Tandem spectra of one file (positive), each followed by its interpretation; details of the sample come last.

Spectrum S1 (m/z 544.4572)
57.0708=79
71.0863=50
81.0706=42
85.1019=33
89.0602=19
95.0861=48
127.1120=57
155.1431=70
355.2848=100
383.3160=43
Likely formula C31H58O6 ([M+NH4]+, ion C31H62NO6+). Likely class: Glycerolipids. Eluted at 7 s.
Peak assignments: 57.0708 C4H9+; 71.0863 C5H11+; 81.0706 C6H9+; 85.1019 C6H13+; 95.0861 C7H11+; 127.1120 C8H15O+; 155.1431 C10H19O+; 355.2848 C21H39O4+ loss of C10H23NO2; 383.3160 C23H43O4+ loss of C8H19NO2

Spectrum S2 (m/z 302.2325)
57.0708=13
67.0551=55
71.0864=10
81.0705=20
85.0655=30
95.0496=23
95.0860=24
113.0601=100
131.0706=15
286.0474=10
Likely formula C16H28O4 ([M+NH4]+, ion C16H32NO4+). Eluted at 8 s.
Peak assignments: 57.0708 C4H9+; 67.0551 C5H7+; 71.0864 C5H11+; 81.0705 C6H9+; 85.0655 C5H9O+; 95.0496 C6H7O+; 95.0860 C7H11+; 113.0601 C6H9O2+ loss of C10H23NO2; 131.0706 C6H11O3+ loss of C10H21NO

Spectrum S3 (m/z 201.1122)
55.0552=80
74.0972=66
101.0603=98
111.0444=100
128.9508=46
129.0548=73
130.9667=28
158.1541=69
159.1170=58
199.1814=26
Ion formula C10H17O4+; adduct and structure open. Eluted at 9 s.
Peak assignments: 55.0552 C4H7+ loss of C6H10O4; 101.0603 C5H9O2+ loss of C5H8O2; 111.0444 C6H7O2+ loss of C4H10O2; 129.0548 C6H9O3+ loss of C4H8O

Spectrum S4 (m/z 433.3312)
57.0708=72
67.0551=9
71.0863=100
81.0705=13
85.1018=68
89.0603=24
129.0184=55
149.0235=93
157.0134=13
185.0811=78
Ion formula C27H45O4+; adduct and structure open. Eluted at 10 s.
Peak assignments: 57.0708 C4H9+; 67.0551 C5H7+; 71.0863 C5H11+; 81.0705 C6H9+; 85.1018 C6H13+; 129.0184 C5H5O4+; 149.0235 C8H5O3+; 185.0811 C9H13O4+

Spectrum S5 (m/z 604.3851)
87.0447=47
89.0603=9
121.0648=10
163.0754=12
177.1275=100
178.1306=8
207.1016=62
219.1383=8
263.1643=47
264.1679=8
[M+NH4]+ of C34H50O8: Cc1cc(CCC(=O)OCCOCCOCCOC(=O)CCc2cc(C)c(O)c(C(C)(C)C)c2)cc(C(C)(C)C)c1O, or an isomer much like it. Likely class: Benzene and substituted derivatives. Eluted at 10 s.
Ranked candidates for C34H50O8 [M+NH4]+: 0.41 Cc1cc(CCC(=O)OCCOCCOCCOC(=O)CCc2cc(C)c(O)c(C(C)(C)C)c2)cc(C(C)(C)C)c1O; 0.59 none of these
Peak assignments: 87.0447 C4H7O2+; 121.0648 C8H9O+; 163.0754 C10H11O2+; 177.1275 C12H17O+; 207.1016 C12H15O3+; 219.1383 C14H19O2+; 263.1643 C16H23O3+

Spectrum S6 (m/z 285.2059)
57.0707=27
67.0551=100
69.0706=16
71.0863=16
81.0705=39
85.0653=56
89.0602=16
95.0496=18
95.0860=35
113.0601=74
Ion formula C16H29O4+; adduct and structure open. Eluted at 12 s.
Peak assignments: 57.0707 C4H9+; 67.0551 C5H7+; 69.0706 C5H9+; 71.0863 C5H11+; 81.0705 C6H9+; 85.0653 C5H9O+; 95.0496 C6H7O+ loss of C10H22O3; 95.0860 C7H11+ loss of C9H18O4; 113.0601 C6H9O2+ loss of C10H20O2

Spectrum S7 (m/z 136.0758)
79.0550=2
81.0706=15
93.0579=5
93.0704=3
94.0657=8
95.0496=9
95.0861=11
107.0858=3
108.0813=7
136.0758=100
Ion formula C8H10NO+; adduct and structure open. Eluted at 14 s.
Peak assignments: 79.0550 C6H7+ loss of C2H3NO; 81.0706 C6H9+ loss of C2HNO; 93.0579 C6H7N+•; 93.0704 C7H9+ loss of HNCO; 94.0657 C6H8N+ loss of C2H2O; 95.0496 C6H7O+ loss of C2H3N; 108.0813 C7H10N+ loss of CO; 136.0758 C8H10NO+ (precursor)

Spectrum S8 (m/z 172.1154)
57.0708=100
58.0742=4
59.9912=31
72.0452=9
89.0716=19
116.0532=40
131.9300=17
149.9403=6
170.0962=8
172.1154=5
Likely formula C9H17NS ([M+H]+, ion C9H18NS+). Eluted at 15 s.
Ranked candidates for C9H17NS [M+H]+: 0.15 CC(C)CCCCCN=C=S (in silico); 0.09 1-isothiocyanato-2,4,4-trimethylpentane, CC(CN=C=S)CC(C)(C)C; 0.07 2-isothiocyanato-2,4,4-trimethylpentane, CC(C)(C)CC(C)(C)N=C=S; 0.69 none of these
Peak assignments: 57.0708 C4H9+ loss of C5H9NS; 59.9912 CH2NS+ loss of C8H16; 116.0532 C5H10NS+ loss of C4H8; 172.1154 C9H18NS+ (precursor)

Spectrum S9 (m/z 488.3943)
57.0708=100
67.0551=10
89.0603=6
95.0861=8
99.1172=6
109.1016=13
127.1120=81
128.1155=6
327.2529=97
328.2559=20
Tentative composition C27H54NO6+. Eluted at 16 s.
Peak assignments: 57.0708 C4H9+; 67.0551 C5H7+; 95.0861 C7H11+; 99.1172 C7H15+; 109.1016 C8H13+; 127.1120 C8H15O+

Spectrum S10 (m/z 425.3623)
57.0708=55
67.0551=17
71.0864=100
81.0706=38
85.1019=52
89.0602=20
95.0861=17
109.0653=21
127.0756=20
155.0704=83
Likely formula C26H48O4 ([M+H]+, ion C26H49O4+). Eluted at 18 s.
Ranked candidates for C26H48O4 [M+H]+: 0.20 DINCH, CC(C)CCCCCCOC(=O)C1CCCCC1C(=O)OCCCCCCC(C)C; 0.10 CC(C)CCCCCCCCCCCCCCCOC(=O)C1CCCCC1C(=O)O; 0.70 none of these
Peak assignments: 57.0708 C4H9+; 67.0551 C5H7+; 71.0864 C5H11+; 81.0706 C6H9+; 85.1019 C6H13+; 95.0861 C7H11+; 109.0653 C7H9O+; 127.0756 C7H11O2+; 155.0704 C8H11O3+

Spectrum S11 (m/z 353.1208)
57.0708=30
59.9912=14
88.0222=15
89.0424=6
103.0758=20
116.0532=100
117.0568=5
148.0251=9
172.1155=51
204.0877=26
Not annotated. Eluted at 26 s.

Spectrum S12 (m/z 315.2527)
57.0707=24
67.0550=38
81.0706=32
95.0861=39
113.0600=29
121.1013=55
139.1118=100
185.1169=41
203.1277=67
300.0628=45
Likely formula C18H34O4 ([M+H]+, ion C18H35O4+). Eluted at 31 s.
Ranked candidates for C18H34O4 [M+H]+: 0.17 Dibutyl sebacate, CCCCOC(=O)CCCCCCCCC(=O)OCCCC; 0.03 10-octoxy-10-oxodecanoic acid, CCCCCCCCOC(=O)CCCCCCCCC(=O)O; 0.80 none of these
Peak assignments: 57.0707 C4H9+; 67.0550 C5H7+; 81.0706 C6H9+; 95.0861 C7H11+; 113.0600 C6H9O2+; 121.1013 C9H13+ loss of C9H22O4; 139.1118 C9H15O+ loss of C9H20O3; 185.1169 C10H17O3+ loss of C8H18O; 203.1277 C10H19O4+ loss of C8H16

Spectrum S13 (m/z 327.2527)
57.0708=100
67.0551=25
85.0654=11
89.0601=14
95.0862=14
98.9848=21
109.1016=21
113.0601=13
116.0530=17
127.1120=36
Ion formula C19H35O4+; adduct and structure open. Possibly formed in the source. Eluted at 32 s.
Peak assignments: 57.0708 C4H9+; 67.0551 C5H7+; 85.0654 C5H9O+; 95.0862 C7H11+; 109.1016 C8H13+; 113.0601 C6H9O2+; 127.1120 C8H15O+

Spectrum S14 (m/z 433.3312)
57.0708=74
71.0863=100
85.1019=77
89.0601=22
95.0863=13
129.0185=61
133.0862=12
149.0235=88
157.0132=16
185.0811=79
Ion formula C27H45O4+; adduct and structure open. Eluted at 33 s.
Peak assignments: 57.0708 C4H9+; 71.0863 C5H11+; 85.1019 C6H13+; 95.0863 C7H11+; 129.0185 C5H5O4+; 149.0235 C8H5O3+; 185.0811 C9H13O4+

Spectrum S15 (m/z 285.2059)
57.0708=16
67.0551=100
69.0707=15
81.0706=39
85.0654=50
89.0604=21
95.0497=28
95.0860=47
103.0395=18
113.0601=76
Ion formula C16H29O4+; adduct and structure open. Eluted at 36 s.
Peak assignments: 57.0708 C4H9+; 67.0551 C5H7+; 69.0707 C5H9+; 81.0706 C6H9+; 85.0654 C5H9O+; 95.0497 C6H7O+ loss of C10H22O3; 95.0860 C7H11+ loss of C9H18O4; 103.0395 C4H7O3+ loss of C12H22O; 113.0601 C6H9O2+ loss of C10H20O2

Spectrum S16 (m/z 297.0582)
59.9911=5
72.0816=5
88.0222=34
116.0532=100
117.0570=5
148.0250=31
Disulfiram, C10H20N2S4, [M+H]+, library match (level 2). SMILES N(CC)(CC)C(=S)SSC(=S)N(CC)CC. Class: Organonitrogen compounds. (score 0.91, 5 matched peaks). Eluted at 39 s.

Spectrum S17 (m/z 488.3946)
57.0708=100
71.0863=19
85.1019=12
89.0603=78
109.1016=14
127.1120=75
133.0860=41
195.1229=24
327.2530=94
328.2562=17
Tentative composition C27H54NO6+. Eluted at 39 s.
Peak assignments: 57.0708 C4H9+; 71.0863 C5H11+; 85.1019 C6H13+; 109.1016 C8H13+; 127.1120 C8H15O+; 195.1229 C8H19O5+

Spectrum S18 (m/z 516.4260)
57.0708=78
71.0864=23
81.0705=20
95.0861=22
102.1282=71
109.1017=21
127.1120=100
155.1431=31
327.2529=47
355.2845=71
Ion formula C29H58NO6+; adduct and structure open. Likely class: Glycerolipids. Eluted at 40 s.
Peak assignments: 57.0708 C4H9+; 71.0864 C5H11+; 81.0705 C6H9+; 95.0861 C7H11+; 109.1017 C8H13+; 127.1120 C8H15O+; 155.1431 C10H19O+; 355.2845 C21H39O4+ loss of C8H19NO2

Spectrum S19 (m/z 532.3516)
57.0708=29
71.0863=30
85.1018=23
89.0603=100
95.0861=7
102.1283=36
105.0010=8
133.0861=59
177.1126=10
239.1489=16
Ion formula C24H54NO9S+; adduct and structure open. Likely class: Organic sulfuric acids and derivatives. Eluted at 43 s.
Peak assignments: 57.0708 C4H9+; 71.0863 C5H11+; 85.1018 C6H13+; 89.0603 C4H9O2+; 95.0861 C7H11+; 105.0010 C3H5O2S+; 133.0861 C6H13O3+; 177.1126 C8H17O4+; 239.1489 C10H23O6+

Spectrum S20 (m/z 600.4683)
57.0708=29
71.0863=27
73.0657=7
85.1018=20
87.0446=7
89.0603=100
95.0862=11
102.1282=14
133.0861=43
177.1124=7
Ion formula C30H66NO10+; adduct and structure open. Likely class: Organooxygen compounds. Eluted at 44 s.
Peak assignments: 57.0708 C4H9+; 71.0863 C5H11+; 73.0657 C4H9O+; 85.1018 C6H13+; 87.0446 C4H7O2+; 89.0603 C4H9O2+; 95.0862 C7H11+; 133.0861 C6H13O3+; 177.1124 C8H17O4+

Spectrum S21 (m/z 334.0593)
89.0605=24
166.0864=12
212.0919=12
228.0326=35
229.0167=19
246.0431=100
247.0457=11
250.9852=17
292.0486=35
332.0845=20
Likely formula C12H15NO8S ([M+H]+, ion C12H16NO8S+). Likely class: Carboxylic acids and derivatives. Eluted at 45 s.
Peak assignments: 89.0605 C4H9O2+; 166.0864 C9H12NO2+ loss of C3H4O6S; 212.0919 C10H14NO4+ loss of C2H2O4S; 228.0326 C9H10NO4S+ loss of C3H6O4; 229.0167 C9H9O5S+ loss of C3H7NO3; 246.0431 C9H12NO5S+ loss of C3H4O3; 292.0486 C10H14NO7S+ loss of C2H2O

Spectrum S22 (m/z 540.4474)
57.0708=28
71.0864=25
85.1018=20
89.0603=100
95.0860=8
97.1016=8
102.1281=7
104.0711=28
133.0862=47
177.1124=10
Ion formula C28H62NO8+; adduct and structure open. Likely class: Organooxygen compounds. Eluted at 46 s.
Peak assignments: 57.0708 C4H9+; 71.0864 C5H11+; 85.1018 C6H13+; 95.0860 C7H11+; 97.1016 C7H13+

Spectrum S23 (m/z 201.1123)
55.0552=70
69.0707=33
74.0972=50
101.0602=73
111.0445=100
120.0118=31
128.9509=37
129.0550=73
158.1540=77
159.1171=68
Ion formula C10H17O4+; adduct and structure open. Eluted at 47 s.
Peak assignments: 55.0552 C4H7+ loss of C6H10O4; 69.0707 C5H9+ loss of C5H8O4; 101.0602 C5H9O2+ loss of C5H8O2; 111.0445 C6H7O2+ loss of C4H10O2; 129.0550 C6H9O3+ loss of C4H8O

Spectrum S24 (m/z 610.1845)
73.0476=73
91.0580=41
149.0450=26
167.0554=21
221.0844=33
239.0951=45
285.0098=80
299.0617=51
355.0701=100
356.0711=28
Unassigned. Eluted at 47 s.

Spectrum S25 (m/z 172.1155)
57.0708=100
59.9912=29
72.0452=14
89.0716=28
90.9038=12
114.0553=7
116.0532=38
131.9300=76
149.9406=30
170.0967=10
Likely formula C9H17NS ([M+H]+, ion C9H18NS+). Eluted at 49 s.
Ranked candidates for C9H17NS [M+H]+: 0.15 CC(C)CCCCCN=C=S (in silico); 0.09 1-isothiocyanato-2,4,4-trimethylpentane, CC(CN=C=S)CC(C)(C)C; 0.07 2-isothiocyanato-2,4,4-trimethylpentane, CC(C)(C)CC(C)(C)N=C=S; 0.69 none of these
Peak assignments: 57.0708 C4H9+ loss of C5H9NS; 59.9912 CH2NS+ loss of C8H16; 116.0532 C5H10NS+ loss of C4H8

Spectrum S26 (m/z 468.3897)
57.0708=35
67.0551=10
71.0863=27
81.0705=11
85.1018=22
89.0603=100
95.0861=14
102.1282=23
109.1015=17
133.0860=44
Ion formula C24H54NO7+; adduct and structure open. Eluted at 51 s.
Peak assignments: 57.0708 C4H9+; 67.0551 C5H7+; 71.0863 C5H11+; 81.0705 C6H9+; 85.1018 C6H13+; 95.0861 C7H11+; 109.1015 C8H13+

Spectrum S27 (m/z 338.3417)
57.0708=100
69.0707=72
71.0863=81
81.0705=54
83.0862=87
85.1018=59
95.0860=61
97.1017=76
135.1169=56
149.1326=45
Ion formula C22H44NO+; adduct and structure open. Eluted at 52 s.
Peak assignments: 57.0708 C4H9+; 69.0707 C5H9+; 71.0863 C5H11+; 81.0705 C6H9+; 83.0862 C6H11+; 85.1018 C6H13+; 95.0860 C7H11+; 97.1017 C7H13+; 135.1169 C10H15+; 149.1326 C11H17+ loss of C11H27NO

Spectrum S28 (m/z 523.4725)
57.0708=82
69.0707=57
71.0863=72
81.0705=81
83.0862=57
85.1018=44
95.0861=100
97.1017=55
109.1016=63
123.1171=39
Likely formula C33H64O5 ([M+H-H2O]+, ion C33H63O4+). Likely class: Glycerolipids. Eluted at 52 s.
Peak assignments: 57.0708 C4H9+; 69.0707 C5H9+; 71.0863 C5H11+; 81.0705 C6H9+; 83.0862 C6H11+; 85.1018 C6H13+; 95.0861 C7H11+; 97.1017 C7H13+; 109.1016 C8H13+; 123.1171 C9H15+

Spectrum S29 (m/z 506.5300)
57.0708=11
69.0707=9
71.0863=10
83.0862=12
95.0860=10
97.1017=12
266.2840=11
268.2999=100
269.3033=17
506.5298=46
Ion formula C34H68NO+; adduct and structure open. Likely class: Fatty Acyls. Eluted at 52 s.
Peak assignments: 57.0708 C4H9+; 69.0707 C5H9+; 71.0863 C5H11+; 83.0862 C6H11+; 95.0860 C7H11+; 97.1017 C7H13+; 268.2999 C18H38N+; 506.5298 C34H68NO+ (precursor)

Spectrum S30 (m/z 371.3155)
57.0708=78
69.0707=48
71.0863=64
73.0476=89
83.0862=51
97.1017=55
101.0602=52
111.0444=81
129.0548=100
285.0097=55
Likely formula C22H42O4 ([M+H]+, ion C22H43O4+). Eluted at 53 s.
Ranked candidates for C22H42O4 [M+H]+: 0.05 6-hexadecoxy-6-oxohexanoic acid, CCCCCCCCCCCCCCCCOC(=O)CCCCC(=O)O; 0.04 6-hexadecan-7-yloxy-6-oxohexanoic acid, CCCCCCCCCC(CCCCCC)OC(=O)CCCCC(=O)O; 0.03 6-(14-methylpentadecoxy)-6-oxohexanoic acid, CC(C)CCCCCCCCCCCCCOC(=O)CCCCC(=O)O; 0.88 none of these
Peak assignments: 57.0708 C4H9+; 69.0707 C5H9+; 71.0863 C5H11+; 83.0862 C6H11+; 97.1017 C7H13+; 101.0602 C5H9O2+; 111.0444 C6H7O2+; 129.0548 C6H9O3+

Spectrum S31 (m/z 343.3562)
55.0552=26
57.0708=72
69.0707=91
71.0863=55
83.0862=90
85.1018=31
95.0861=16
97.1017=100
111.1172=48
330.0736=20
Likely formula C22H46O2 ([M+H]+, ion C22H47O2+). Likely class: Fatty Acyls. Eluted at 54 s.
Ranked candidates for C22H46O2 [M+H]+: 0.06 1,22-Docosanediol, OCCCCCCCCCCCCCCCCCCCCCCO; 0.05 docosane-1,13-diol, CCCCCCCCCC(O)CCCCCCCCCCCCO; 0.03 CC(O)CCCCCCCCCCCCCCCCCCCCO (in silico); 0.03 CCCCCCCCCCC(O)CCCCCCCCCCCO (in silico); 0.83 none of these
Peak assignments: 55.0552 C4H7+; 57.0708 C4H9+; 69.0707 C5H9+; 71.0863 C5H11+; 83.0862 C6H11+; 85.1018 C6H13+; 95.0861 C7H11+; 97.1017 C7H13+; 111.1172 C8H15+

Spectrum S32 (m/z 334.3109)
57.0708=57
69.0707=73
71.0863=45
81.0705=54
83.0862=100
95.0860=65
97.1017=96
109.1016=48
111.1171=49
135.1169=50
Ion formula C22H40NO+; adduct and structure open. Eluted at 56 s.
Peak assignments: 57.0708 C4H9+; 69.0707 C5H9+; 71.0863 C5H11+; 81.0705 C6H9+; 83.0862 C6H11+; 95.0860 C7H11+; 97.1017 C7H13+; 109.1016 C8H13+; 111.1171 C8H15+; 135.1169 C10H15+ loss of C12H25NO

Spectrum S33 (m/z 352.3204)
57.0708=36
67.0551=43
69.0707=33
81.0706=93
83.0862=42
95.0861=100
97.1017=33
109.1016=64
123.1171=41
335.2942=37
Likely formula C22H38O2 ([M+NH4]+, ion C22H42NO2+). Likely class: Fatty Acyls. Eluted at 56 s.
Peak assignments: 57.0708 C4H9+; 67.0551 C5H7+; 69.0707 C5H9+; 81.0706 C6H9+; 83.0862 C6H11+; 95.0861 C7H11+; 97.1017 C7H13+; 109.1016 C8H13+; 123.1171 C9H15+

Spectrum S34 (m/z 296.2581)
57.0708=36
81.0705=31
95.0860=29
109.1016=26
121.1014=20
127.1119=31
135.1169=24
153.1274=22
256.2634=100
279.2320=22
Ion formula C18H34NO2+; adduct and structure open. Eluted at 56 s.
Peak assignments: 57.0708 C4H9+; 81.0705 C6H9+; 95.0860 C7H11+; 109.1016 C8H13+ loss of C10H21NO2; 121.1014 C9H13+ loss of C9H21NO2; 127.1119 C8H15O+ loss of C10H19NO; 135.1169 C10H15+ loss of C8H19NO2; 153.1274 C10H17O+ loss of C8H17NO; 279.2320 C18H31O2+ loss of NH3

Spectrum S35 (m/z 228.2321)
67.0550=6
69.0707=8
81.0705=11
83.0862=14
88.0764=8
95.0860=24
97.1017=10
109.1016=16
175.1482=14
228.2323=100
Ion formula C14H30NO+; adduct and structure open. Eluted at 57 s.
Peak assignments: 67.0550 C5H7+ loss of C9H23NO; 69.0707 C5H9+ loss of C9H21NO; 81.0705 C6H9+ loss of C8H21NO; 83.0862 C6H11+ loss of C8H19NO; 88.0764 C4H10NO+ loss of C10H20; 95.0860 C7H11+ loss of C7H19NO; 97.1017 C7H13+ loss of C7H17NO; 109.1016 C8H13+ loss of C6H17NO; 228.2323 C14H30NO+ (precursor)

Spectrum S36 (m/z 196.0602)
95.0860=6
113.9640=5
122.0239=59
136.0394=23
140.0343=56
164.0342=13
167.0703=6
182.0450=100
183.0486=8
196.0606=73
Likely formula C9H9NO4 ([M+H]+, ion C9H10NO4+). Eluted at 58 s.
Ranked candidates for C9H9NO4 [M+H]+: 0.35 COC(=O)c1cccc(C(=O)OC)n1; 0.65 none of these
Peak assignments: 122.0239 C6H4NO2+ loss of C3H6O2; 136.0394 C7H6NO2+ loss of C2H4O2; 140.0343 C6H6NO3+ loss of C3H4O; 164.0342 C8H6NO3+ loss of CH4O; 182.0450 C8H8NO4+ loss of CH2; 196.0606 C9H10NO4+ (precursor)

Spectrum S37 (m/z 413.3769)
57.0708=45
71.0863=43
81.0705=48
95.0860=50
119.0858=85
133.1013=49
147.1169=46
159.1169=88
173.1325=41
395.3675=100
Ion formula C29H49O+; adduct and structure open. Likely class: Steroids and steroid derivatives. Eluted at 58 s.
Peak assignments: 57.0708 C4H9+; 71.0863 C5H11+; 81.0705 C6H9+; 95.0860 C7H11+; 119.0858 C9H11+; 133.1013 C10H13+; 147.1169 C11H15+; 159.1169 C12H15+; 173.1325 C13H17+; 395.3675 C29H47+ loss of H2O

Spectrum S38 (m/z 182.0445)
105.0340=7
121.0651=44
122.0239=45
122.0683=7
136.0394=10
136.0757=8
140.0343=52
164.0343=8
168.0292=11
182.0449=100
Ion formula C8H8NO4+; adduct and structure open. Possibly formed in the source. Eluted at 59 s.
Peak assignments: 105.0340 C7H5O+ loss of CH3NO3; 122.0239 C6H4NO2+ loss of C2H4O2; 136.0394 C7H6NO2+ loss of CH2O2; 140.0343 C6H6NO3+ loss of C2H2O; 164.0343 C8H6NO3+ loss of H2O; 168.0292 C7H6NO4+ loss of CH2; 182.0449 C8H8NO4+ (precursor)

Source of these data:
Species: Streptomyces nojiriensis
Acquired on: Q Exactive HF
Strain: JCM 3382
Genome: CP071139
Material: culture extract
Genotype: wild type
Study: LC-MS/MS analaysis of Streptomyces nojiriensis JCM 3382 for secondary metabolite screening
Tags: Streptomyces nojiriensis JCM 3382, antibiotics, nojirimycin, biosynthetic gene cluster, secondary metabolism, comparative genomics
